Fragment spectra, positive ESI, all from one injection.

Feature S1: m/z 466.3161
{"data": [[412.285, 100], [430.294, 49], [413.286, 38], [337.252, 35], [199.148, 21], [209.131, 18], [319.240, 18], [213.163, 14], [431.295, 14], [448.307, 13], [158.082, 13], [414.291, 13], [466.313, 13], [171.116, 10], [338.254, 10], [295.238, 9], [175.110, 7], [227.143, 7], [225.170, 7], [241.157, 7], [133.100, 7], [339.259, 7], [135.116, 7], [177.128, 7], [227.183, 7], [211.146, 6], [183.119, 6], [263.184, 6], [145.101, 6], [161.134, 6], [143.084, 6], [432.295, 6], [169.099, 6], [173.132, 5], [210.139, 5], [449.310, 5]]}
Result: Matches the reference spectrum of glycocholic acid. Formula C26H43NO6, ion [M+H]+, structure CC(CCC(O)=NCC(=O)O)C1CCC2C3C(O)CC4CC(O)CCC4(C)C3CC(O)C12C. Compound class: Lipids and lipid-like molecules / Steroids and steroid derivatives. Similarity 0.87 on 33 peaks. Retention 3.0 min.
Annotated peaks: 171.116 = C13H15+ | 173.132 = C13H17+ | 199.148 = C15H19+ | 209.131 = C16H17+ | 213.163 = C16H21+ | 227.143 = C16H19O+ | 263.184 = C13H27O5+ | 319.240 = C24H31+ | 337.252 = C24H33O+ | 412.285 = C26H38NO3+ | 430.294 = C26H40NO4+ | 448.307 = C26H42NO5+ | 466.313 = precursor

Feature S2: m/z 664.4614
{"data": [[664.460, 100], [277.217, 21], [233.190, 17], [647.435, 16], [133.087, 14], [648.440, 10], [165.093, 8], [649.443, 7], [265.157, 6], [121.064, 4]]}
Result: The ion is C34H66NO11+. Class: Benzene and substituted derivatives. Retention 5.4 min.
Annotated peaks: 121.064 = C8H9O+ | 133.087 = C6H13O3+ | 233.190 = C16H25O+ | 265.157 = C19H21O+ | 277.217 = C18H29O2+ | 647.435 = C34H63O11+ | 664.460 = precursor

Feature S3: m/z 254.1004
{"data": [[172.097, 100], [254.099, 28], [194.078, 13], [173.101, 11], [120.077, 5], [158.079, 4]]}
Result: Likely formula C10H17NO5 ([M+Na]+, ion C10H17NNaO5+). Class: Carboxylic acids and derivatives. Retention 10.6 min.
Structure candidates for C10H17NO5 [M+Na]+, most likely first: 2-[acetyl(2-acetyloxyethyl)amino]ethyl acetate, CC(=O)OCCN(CCOC(C)=O)C(C)=O 0.42 | (2-acetamido-3-acetyloxybutyl) acetate, CC(=O)NC(COC(C)=O)C(C)OC(C)=O 0.04 | CC(=O)OCC(COC(C)=O)N(C)C(C)=O (in silico) 0.03 | other 0.51
Annotated peaks: 120.077 = C6H11NNa+ | 172.097 = C8H14NO3+ | 194.078 = C8H13NNaO3+ | 254.099 = precursor

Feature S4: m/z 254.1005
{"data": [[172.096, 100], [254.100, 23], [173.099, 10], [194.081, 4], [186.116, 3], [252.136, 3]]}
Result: Likely formula C10H17NO5 ([M+Na]+, ion C10H17NNaO5+). Class: Carboxylic acids and derivatives. Retention 11.1 min.
Structure candidates for C10H17NO5 [M+Na]+, most likely first: 2-[acetyl(2-acetyloxyethyl)amino]ethyl acetate, CC(=O)OCCN(CCOC(C)=O)C(C)=O 0.42 | (2-acetamido-3-acetyloxybutyl) acetate, CC(=O)NC(COC(C)=O)C(C)OC(C)=O 0.04 | CC(=O)OCC(COC(C)=O)N(C)C(C)=O (in silico) 0.03 | other 0.51
Annotated peaks: 172.096 = C8H14NO3+ | 254.100 = precursor

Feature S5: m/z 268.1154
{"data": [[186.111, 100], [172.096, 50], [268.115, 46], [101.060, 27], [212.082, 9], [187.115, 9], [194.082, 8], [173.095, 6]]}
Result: Likely formula C11H19NO5 ([M+Na]+, ion C11H19NNaO5+). Class: Carboxylic acids and derivatives. Retention 12.1 min.
Structure candidates for C11H19NO5 [M+Na]+, most likely first: CCC(=O)OCCN(CCOC(C)=O)C(C)=O (in silico) 0.11 | 2-[formyl(2-propanoyloxyethyl)amino]ethyl propanoate, CCC(=O)OCCN(C=O)CCOC(=O)CC 0.09 | other 0.80
Annotated peaks: 101.060 = C5H9O2+ | 172.096 = C8H14NO3+ | 186.111 = C9H16NO3+ | 194.082 = C10H12NO3+ | 268.115 = precursor

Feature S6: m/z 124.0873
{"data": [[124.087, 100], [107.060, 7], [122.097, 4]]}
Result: Likely formula C6H9N3 ([M+H]+, ion C6H10N3+). Retention 12.1 min.
Structure candidates for C6H9N3 [M+H]+, most likely first: benzene-1,3,5-triamine, Nc1cc(N)cc(N)c1 0.29 | benzene-1,2,4-triamine, Nc1ccc(N)c(N)c1 0.16 | benzene-1,2,3-triamine, Nc1cccc(N)c1N 0.05 | other 0.50
Annotated peaks: 107.060 = C6H7N2+ | 124.087 = precursor

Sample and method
Source: Cyanobacteria
Instrument: maXis
Study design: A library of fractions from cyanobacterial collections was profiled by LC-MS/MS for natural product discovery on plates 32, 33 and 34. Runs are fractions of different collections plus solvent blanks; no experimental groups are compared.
Project: Cyanobacteria Plate 32 33 34
